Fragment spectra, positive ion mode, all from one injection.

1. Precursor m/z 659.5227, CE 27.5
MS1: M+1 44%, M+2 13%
MAJOR, 15-100%: 91.9504	437.3640	459.3428 [C27H48NaO4+]	659.5232 [C39H72NaO6+ (precursor)] | MINOR, 0-15%: 57.0703 [C4H9+]	81.0703 [C6H9+]	95.0858 [C7H11+]	127.1123 [C8H15O+]	183.1751 [C12H23O+]	355.2863 [C21H39O4+]	377.2672	439.3788	461.3620	475.4031 [C27H55O6+]	493.4261
Annotation?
Best ion formula, uncertain: C39H72NaO6+. Retention time: 908 s.

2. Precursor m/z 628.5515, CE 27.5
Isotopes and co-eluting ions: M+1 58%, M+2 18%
MAJOR, 15-100%: 57.0703 [C4H9+]	71.0860 [C5H11+]	81.0704 [C6H9+]	85.1016 [C6H13+]	91.9518	95.0860 [C7H11+]	99.0808 [C6H11O+]	109.1018 [C8H13+]	127.1124 [C8H15O+]	155.1434 [C10H19O+]	183.1753 [C12H23O+]	211.2068 [C14H27O+]	252.2695 [C17H34N+]	262.2526 [C18H32N+]	264.2694 [C18H34N+]	282.2801 [C18H36NO+]	355.2854 [C21H39O4+]	383.3144 [C23H43O4+]	411.3475 [C25H47O4+]	439.3779 [C27H51O4+]	467.4095 [C29H55O4+]	495.4417 [C31H59O4+]
Best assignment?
Ion formula C37H74NO6+; adduct and structure open. Likely class: Glycerolipids. Retention time: 911 s.

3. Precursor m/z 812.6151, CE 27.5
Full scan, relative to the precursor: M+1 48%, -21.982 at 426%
MAJOR, 15-100%: 86.0967 [C5H12N+]	146.9822 [C2H5NaO4P+]	184.0739	607.5669	629.5412 | MINOR, 0-15%: 57.0706	71.0861	85.1017	91.9512	95.0861 [C7H11+]	97.1017	109.1019	264.2690	265.2721	266.2781	267.2682	283.2826	469.2700	627.5894	628.5927	753.5453 [C41H79NaO8P+]	812.6154 [C44H88NNaO8P+ (precursor)]
Best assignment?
Ion formula C44H88NNaO8P+; adduct and structure open. Likely class: Glycerophospholipids. This ion alone may not settle the call. Retention time: 914 s.

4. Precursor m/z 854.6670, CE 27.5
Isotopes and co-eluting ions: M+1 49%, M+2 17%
MAJOR, 15-100%: 91.9517	184.0739 [C5H15NO4P+]	854.6711 [C49H93NO8P+ (precursor)] | MINOR, 0-15%: 60.0813	77.9256	86.0968 [C5H12N+]	104.0644	104.9852	162.9564	185.0789	418.9956	495.9354	558.0475	645.2867
Identity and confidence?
Precursor ion composition C49H93NO8P+; no structure assigned. Retention time: 915 s.

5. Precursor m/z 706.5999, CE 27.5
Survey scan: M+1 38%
MAJOR, 15-100%: 55.9815	57.0703 [C4H9+]	64.9437	71.0857 [C5H11+]	91.9496	95.0859 [C7H11+]	109.1019 [C8H13+]	113.8700	124.0304	184.0735	272.7768	411.3489 [C25H47O4+]	433.4735	489.3926 [C31H53O4+]	517.4266 [C33H57O4+]	580.3534
Annotation?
Lipid: TG 40:3 (C43H76O6, [M+NH4]+). Only the total of carbons and double bonds is known. Retention time: 944 s.

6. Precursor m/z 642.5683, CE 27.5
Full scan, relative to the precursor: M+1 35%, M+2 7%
MAJOR, 15-100%: 57.0704 [C4H9+]	71.0858 [C5H11+]	81.0703 [C6H9+]	91.9527	95.0860 [C7H11+]	109.1017 [C8H13+]	141.1277 [C9H17O+]	183.1756 [C12H23O+]	308.2966 [C20H38NO+]	397.3322 [C24H45O4+]	425.3636 [C26H49O4+]	439.3774 [C27H51O4+]	453.3956 [C28H53O4+] | MINOR, 0-15%: 83.0860 [C6H11+]	85.1016 [C6H13+]	197.1895 [C13H25O+]	234.1677	330.9702	400.2743	411.3464 [C25H47O4+]
Best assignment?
triacylglycerol; TG 35:0; C38H72O6; [M+NH4]+. Only the total of carbons and double bonds is known. Retention time: 944 s.

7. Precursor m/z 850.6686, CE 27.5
MAJOR, 15-100%: 184.0740 [C5H15NO4P+]	667.6211 | MINOR, 0-15%: 86.0968 [C5H12N+]	91.9480	91.9542	103.1183	146.9822	154.9161	251.0074	666.6199	791.6172
What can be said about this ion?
[M+H]+ of PC O-42:5, C50H92NO7P. Retention time: 948 s.

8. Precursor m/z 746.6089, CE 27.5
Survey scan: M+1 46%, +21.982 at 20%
MAJOR, 15-100%: 91.9506	104.1073 [C5H14NO+]	184.0739 [C5H15NO4P+] | MINOR, 0-15%: 57.0338 [C3H5O+]	57.0704	71.0857 [C5H11+]	85.1016 [C6H13+]	86.0966 [C5H12N+]	196.2315	259.0267	272.7563	413.1894	728.5937 [C42H83NO6P+]
Best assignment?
Lipid: PC O-34:1 (C42H84NO7P, [M+H]+). Only the total of carbons and double bonds is known. Retention time: 953 s.

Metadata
Organism: Mus musculus
Mass spectrometer: Thermo Q Exactive Orbitrap
Study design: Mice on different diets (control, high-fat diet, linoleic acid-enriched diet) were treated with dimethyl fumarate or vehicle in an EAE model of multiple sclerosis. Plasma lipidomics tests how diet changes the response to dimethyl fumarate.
Medium: linoleic acid-enriched diet
Treatment: dimethyl fumarate
Material: blood plasma
This injection: diet: LA; sample source: Plasma
Study: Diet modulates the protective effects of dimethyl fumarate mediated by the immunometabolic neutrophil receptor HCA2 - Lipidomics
